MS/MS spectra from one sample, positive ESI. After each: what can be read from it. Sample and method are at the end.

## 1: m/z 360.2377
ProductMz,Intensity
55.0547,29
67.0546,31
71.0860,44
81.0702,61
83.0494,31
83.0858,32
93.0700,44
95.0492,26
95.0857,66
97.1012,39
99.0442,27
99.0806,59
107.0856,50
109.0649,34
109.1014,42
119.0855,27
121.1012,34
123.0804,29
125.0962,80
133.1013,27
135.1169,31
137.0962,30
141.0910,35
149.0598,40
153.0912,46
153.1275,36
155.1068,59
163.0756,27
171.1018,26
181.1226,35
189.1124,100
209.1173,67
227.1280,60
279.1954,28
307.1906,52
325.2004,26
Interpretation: C18H34NO6+; most likely C18H30O6 as [M+NH4]+. No structure assigned. Elutes at 204 s.

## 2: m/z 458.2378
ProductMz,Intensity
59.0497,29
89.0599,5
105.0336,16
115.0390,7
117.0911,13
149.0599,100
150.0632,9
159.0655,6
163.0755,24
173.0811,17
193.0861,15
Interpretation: C22H36NO9+; most likely C22H32O9 as [M+NH4]+. No structure assigned. Class: Benzene and substituted derivatives. Elutes at 205 s.

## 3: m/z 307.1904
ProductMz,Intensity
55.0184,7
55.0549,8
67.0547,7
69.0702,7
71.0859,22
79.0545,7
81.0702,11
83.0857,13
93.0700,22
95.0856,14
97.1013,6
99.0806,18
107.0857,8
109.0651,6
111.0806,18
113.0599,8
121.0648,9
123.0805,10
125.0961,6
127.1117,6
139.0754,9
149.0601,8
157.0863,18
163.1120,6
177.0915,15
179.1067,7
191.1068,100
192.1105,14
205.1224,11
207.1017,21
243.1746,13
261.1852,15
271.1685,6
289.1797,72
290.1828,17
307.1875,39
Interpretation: Fragment formulas: 289.1797 C18H25O3+, 207.1017 C12H15O3+, 191.1068 C12H15O2+, 99.0806 C6H11O+, 93.0700 C7H9+, 71.0859 C5H11+. The ion is C18H27O4+. Possibly formed in the source. Elutes at 205 s.

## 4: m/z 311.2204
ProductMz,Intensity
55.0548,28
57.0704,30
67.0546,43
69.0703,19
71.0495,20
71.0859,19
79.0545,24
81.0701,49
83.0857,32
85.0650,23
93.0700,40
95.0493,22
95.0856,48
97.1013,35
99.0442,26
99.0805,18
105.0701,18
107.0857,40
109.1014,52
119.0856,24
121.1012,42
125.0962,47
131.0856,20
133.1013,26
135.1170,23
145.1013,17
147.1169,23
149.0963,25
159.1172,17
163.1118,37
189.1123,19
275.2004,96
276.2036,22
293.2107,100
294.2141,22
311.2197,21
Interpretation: The ion is C18H31O4+. Elutes at 207 s.

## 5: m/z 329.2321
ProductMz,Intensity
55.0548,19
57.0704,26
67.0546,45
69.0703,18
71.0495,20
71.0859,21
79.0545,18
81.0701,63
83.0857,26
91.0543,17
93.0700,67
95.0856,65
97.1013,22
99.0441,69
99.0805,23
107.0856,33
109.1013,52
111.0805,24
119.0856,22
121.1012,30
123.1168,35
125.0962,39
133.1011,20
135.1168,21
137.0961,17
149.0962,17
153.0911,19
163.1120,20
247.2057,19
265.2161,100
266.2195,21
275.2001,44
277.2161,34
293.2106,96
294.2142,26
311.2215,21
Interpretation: Level 3: related to the [M+H-H2O]+ ion of 8-hydroxy-8-(3-octyloxiran-2-yl)octanoic acid, CCCCCCCCC1OC1C(O)CCCCCCC(=O)O, with +O2 (+31.9898 Da). 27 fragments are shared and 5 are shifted. That gives C18H33O5+. The link is tentative. Elutes at 208 s.

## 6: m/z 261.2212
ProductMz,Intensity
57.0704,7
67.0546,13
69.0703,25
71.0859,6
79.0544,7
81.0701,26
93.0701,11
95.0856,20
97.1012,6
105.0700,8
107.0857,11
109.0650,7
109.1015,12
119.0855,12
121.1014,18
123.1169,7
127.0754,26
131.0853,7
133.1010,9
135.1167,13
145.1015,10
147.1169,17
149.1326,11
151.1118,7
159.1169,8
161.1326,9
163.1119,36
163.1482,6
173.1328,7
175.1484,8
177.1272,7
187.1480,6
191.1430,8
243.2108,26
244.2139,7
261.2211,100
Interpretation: The ion is C18H29O+. Elutes at 210 s.

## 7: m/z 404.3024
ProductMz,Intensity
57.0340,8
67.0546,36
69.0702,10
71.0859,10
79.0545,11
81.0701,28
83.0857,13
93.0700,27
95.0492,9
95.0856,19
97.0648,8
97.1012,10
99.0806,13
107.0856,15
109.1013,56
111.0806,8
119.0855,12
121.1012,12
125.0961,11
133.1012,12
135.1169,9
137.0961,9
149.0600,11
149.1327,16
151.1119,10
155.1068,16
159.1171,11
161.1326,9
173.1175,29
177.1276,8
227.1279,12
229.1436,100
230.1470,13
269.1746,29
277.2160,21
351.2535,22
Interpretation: C21H42NO6+; most likely C21H38O6 as [M+NH4]+. No structure assigned. Elutes at 210 s.

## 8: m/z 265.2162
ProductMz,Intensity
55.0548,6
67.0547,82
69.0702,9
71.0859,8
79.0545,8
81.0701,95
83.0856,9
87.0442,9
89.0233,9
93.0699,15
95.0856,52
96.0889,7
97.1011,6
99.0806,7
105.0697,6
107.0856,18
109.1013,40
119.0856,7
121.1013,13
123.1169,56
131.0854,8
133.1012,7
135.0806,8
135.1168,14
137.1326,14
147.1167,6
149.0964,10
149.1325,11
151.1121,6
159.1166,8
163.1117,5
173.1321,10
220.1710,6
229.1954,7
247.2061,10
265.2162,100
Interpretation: Fragment formulas: 123.1169 C9H15+, 95.0856 C7H11+, 81.0701 C6H9+, 67.0547 C5H7+. The ion is C17H29O2+. Elutes at 210 s.

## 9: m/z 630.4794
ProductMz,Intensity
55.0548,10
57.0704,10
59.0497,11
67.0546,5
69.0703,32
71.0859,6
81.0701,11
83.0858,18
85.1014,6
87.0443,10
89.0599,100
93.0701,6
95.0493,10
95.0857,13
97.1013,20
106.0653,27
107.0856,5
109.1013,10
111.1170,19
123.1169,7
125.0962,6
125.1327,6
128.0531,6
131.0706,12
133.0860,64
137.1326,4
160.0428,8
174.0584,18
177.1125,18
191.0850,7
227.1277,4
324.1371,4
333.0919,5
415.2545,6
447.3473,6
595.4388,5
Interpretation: The ion is C31H68NO11+. Elutes at 211 s.

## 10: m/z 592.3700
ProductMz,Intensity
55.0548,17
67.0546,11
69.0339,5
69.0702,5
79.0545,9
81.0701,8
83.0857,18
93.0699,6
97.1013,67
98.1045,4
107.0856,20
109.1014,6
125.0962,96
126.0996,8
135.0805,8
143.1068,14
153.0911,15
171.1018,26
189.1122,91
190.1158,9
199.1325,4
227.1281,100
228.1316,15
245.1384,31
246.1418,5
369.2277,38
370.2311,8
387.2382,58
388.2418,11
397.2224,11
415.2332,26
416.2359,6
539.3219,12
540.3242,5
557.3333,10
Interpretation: C29H54NO11+; most likely C29H50O11 as [M+NH4]+. No structure assigned. Elutes at 216 s.

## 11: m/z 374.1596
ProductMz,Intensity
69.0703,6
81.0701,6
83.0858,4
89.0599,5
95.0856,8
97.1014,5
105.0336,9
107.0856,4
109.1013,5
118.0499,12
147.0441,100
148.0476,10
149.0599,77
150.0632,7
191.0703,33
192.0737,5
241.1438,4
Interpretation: C20H24NO6+; most likely C20H20O6 as [M+NH4]+. No structure assigned. Elutes at 217 s.

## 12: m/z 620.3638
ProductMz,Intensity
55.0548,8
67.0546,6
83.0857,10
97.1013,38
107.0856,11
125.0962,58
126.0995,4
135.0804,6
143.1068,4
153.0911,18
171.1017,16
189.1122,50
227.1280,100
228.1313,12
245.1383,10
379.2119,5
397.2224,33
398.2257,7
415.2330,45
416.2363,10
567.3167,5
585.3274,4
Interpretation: Best ion formula, uncertain: C30H54NO12+. Elutes at 218 s.

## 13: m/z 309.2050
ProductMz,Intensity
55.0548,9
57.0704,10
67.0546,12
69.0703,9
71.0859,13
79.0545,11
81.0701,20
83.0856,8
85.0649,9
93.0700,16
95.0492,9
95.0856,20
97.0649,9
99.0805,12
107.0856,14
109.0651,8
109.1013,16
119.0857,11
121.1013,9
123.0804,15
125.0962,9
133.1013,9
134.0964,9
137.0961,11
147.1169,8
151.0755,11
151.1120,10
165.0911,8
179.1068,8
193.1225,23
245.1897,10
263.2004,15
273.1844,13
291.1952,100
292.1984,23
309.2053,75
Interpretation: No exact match. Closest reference: FA 18:2;O3 ([M+H-2H2O]+ 293.2111), shifted by +15.9949 (+O). 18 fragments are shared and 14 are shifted. That gives C18H29O4+. The formula is firmer than the structure. Elutes at 219 s.

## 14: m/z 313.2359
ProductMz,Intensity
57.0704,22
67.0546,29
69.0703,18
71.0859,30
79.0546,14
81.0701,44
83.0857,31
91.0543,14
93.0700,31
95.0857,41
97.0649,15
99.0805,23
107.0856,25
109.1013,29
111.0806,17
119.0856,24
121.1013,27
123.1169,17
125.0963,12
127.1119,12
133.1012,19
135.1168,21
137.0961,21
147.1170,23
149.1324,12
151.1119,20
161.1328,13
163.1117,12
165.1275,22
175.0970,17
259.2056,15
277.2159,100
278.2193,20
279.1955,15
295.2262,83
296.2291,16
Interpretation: Main product ions: 295.2262 C18H31O3+, 277.2159 C18H29O2+, 95.0857 C7H11+, 93.0700 C7H9+, 83.0857 C6H11+, 81.0701 C6H9+. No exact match. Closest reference: FA 18:2;O3 ([M+H-H2O]+ 311.2217), shifted by +2.0157 (+H2). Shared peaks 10, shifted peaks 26. Ion formula C18H33O4+. Likely change: two more hydrogens (a reduced form). Treat the relationship as a lead only. Elutes at 219 s.

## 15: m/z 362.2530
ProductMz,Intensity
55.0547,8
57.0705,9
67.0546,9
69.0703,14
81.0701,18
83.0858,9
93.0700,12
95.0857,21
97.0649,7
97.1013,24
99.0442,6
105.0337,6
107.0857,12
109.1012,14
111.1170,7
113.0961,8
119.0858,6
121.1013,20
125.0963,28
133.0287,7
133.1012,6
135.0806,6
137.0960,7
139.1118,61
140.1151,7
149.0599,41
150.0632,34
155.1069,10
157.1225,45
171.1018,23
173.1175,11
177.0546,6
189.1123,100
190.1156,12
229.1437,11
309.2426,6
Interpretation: Main product ions: 189.1123 C9H17O4+, 157.1225 C9H17O2+, 149.0599 C9H9O2+, 139.1118 C9H15O+, 125.0963 C8H13O+, 97.1013 C7H13+. C18H36NO6+; most likely C18H32O6 as [M+NH4]+. No structure assigned. Elutes at 219 s.

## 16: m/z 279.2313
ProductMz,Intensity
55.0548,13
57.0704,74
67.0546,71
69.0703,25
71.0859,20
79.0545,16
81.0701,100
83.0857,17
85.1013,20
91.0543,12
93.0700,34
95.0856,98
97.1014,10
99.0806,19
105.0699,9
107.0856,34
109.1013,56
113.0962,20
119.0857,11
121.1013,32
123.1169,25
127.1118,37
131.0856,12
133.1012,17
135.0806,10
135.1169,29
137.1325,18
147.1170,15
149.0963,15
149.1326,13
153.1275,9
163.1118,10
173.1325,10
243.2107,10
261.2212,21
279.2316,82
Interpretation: Fragments: 95.0856 C7H11+, 81.0701 C6H9+. The ion is C18H31O2+. Class: Fatty Acyls. Elutes at 221 s.

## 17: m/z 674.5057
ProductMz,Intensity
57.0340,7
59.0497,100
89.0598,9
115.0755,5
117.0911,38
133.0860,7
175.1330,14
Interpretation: Best structure, with high confidence: PPG (11), CC(O)COC(C)COC(C)COC(C)COC(C)COC(C)COC(C)COC(C)COC(C)COC(C)COC(C)CO (C33H68O12, [M+NH4]+). Class: Organooxygen compounds. Elutes at 222 s.
Ranked candidates for C33H68O12 [M+NH4]+: PPG (11), CC(O)COC(C)COC(C)COC(C)COC(C)COC(C)COC(C)COC(C)COC(C)COC(C)COC(C)CO (0.93); other (0.07)

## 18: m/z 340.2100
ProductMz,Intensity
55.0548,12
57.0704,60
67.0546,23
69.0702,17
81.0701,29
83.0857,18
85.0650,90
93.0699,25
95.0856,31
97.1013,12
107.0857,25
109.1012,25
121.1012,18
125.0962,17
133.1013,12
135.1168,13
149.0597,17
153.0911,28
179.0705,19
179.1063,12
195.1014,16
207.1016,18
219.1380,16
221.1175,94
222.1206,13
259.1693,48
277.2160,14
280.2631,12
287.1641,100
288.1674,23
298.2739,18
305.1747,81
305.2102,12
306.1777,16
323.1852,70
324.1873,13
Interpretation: C18H30NO5+; most likely C18H26O5 as [M+NH4]+. No structure assigned. Elutes at 222 s.

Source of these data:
Sample origin: Homo sapiens
MS platform: Q Exactive
Material: feces
Extract: ethanol-water (9:1)
Method: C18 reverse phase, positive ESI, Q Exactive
